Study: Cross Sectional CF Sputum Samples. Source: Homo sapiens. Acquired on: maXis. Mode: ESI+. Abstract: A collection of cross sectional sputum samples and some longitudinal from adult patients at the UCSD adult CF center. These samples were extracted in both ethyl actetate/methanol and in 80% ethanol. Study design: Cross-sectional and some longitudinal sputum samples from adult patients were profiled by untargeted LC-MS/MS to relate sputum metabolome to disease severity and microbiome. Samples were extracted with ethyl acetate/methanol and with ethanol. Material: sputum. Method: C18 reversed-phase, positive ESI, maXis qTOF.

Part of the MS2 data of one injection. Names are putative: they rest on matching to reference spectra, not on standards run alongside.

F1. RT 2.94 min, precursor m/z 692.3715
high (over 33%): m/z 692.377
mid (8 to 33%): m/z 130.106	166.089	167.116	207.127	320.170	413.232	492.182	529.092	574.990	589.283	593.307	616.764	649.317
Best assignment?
Best formula C40H46FN7O3 as [M+H]+; not identified further.
Peak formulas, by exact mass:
- 166.089 C9H11FN2+•
- 167.116 C7H13N5+•
- 320.170 C15H22N5O3+
- 492.182 C29H23FN5O2+
- 593.307 C35H38FN6O2+ (C5H9NO lost)
- 649.317 C37H40FN7O3+•
- 692.377 precursor

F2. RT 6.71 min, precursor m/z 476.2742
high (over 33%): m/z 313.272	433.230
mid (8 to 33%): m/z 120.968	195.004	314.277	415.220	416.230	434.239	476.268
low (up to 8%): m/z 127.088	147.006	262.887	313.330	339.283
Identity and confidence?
C21H44NO7P, [M+Na]+: LPE 16:0 or an isomer (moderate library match). The spectrum gives chain length, not branching or attachment site.
Peak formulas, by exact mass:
- 120.968 C2H2O4P+
- 313.272 C19H37O3+
- 415.220 C19H37NaO6P+ (C2H7NO lost)
- 433.230 C19H39NaO7P+ (C2H5N lost)

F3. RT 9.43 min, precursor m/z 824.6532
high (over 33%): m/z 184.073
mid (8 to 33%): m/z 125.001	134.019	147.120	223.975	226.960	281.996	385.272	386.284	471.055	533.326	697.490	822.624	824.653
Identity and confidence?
ether phosphatidylcholine; PC O-40:4; C48H90NO7P; [M+H]+. Only the total of carbons and double bonds is known.
Peak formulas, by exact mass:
- 184.073 C5H15NO4P+
- 824.653 precursor

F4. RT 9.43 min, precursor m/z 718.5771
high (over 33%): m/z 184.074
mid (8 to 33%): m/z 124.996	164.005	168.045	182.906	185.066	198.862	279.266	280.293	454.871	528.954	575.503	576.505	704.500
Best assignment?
ether phosphatidylcholine; PC O-32:1; C40H80NO7P; [M+H]+.
Peak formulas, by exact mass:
- 168.045 C11H6NO+
- 184.074 C5H15NO4P+
- 575.503 C37H67O4+

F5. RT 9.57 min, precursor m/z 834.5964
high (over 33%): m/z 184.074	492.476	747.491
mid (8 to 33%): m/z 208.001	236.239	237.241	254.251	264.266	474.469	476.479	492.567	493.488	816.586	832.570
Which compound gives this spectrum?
[M+H]+ of PC 40:6, C48H84NO8P (rule-based lipid annotation). Only the total of carbons and double bonds is known.
Peak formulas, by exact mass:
- 184.074 C5H15NO4P+
- 208.001 C5H7NO6P+
- 474.469 C32H60NO+
- 476.479 C32H62NO+
- 492.476 C32H62NO2+
- 747.491 C43H72O8P+ (C5H13N lost)
- 816.586 C48H83NO7P+ (H2O lost)

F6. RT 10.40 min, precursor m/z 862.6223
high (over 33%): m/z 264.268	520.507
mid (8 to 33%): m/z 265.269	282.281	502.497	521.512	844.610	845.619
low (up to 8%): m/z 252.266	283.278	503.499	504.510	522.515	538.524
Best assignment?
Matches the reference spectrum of Hex2Cer 18:1;O2/16:0: C46H87NO13, ion [M+H]+. Double-bond positions are not determined. Class: dihexosylceramide.
Peak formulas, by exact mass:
- 264.268 C18H34N+
- 282.281 C18H36NO+
- 502.497 C34H64NO+
- 520.507 C34H66NO2+
- 845.619 C46H87NO12+•

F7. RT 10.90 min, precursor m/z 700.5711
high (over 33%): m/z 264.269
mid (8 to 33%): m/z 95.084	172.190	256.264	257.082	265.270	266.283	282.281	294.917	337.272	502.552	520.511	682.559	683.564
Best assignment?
Level 3: HexCer 18:1;O2/16:0 | C40H77NO8 | [M+H]+.
Peak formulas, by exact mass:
- 256.264 C16H34NO+
- 264.269 C18H34N+
- 266.283 C18H36N+
- 337.272 C21H37O3+
- 520.511 C34H66NO2+
- 682.559 C40H76NO7+ (H2O lost)

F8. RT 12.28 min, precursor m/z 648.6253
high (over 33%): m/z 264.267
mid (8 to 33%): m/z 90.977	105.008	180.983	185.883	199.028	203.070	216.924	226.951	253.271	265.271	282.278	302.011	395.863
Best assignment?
[M+H]+ of Cer 18:1;O2/24:1, C42H81NO3 (rule-based lipid annotation).
Peak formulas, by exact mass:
- 264.267 C18H34N+
- 282.278 C18H36NO+

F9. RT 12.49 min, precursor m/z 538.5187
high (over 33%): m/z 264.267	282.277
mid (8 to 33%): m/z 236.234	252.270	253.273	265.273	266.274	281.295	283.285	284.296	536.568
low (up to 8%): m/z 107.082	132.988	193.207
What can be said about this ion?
Fragments are those of a ceramide. Mass fits Cer 18:1;O2/16:0, C34H67NO3, as [M+H]+.
Peak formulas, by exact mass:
- 264.267 C18H34N+
- 284.296 C18H38NO+
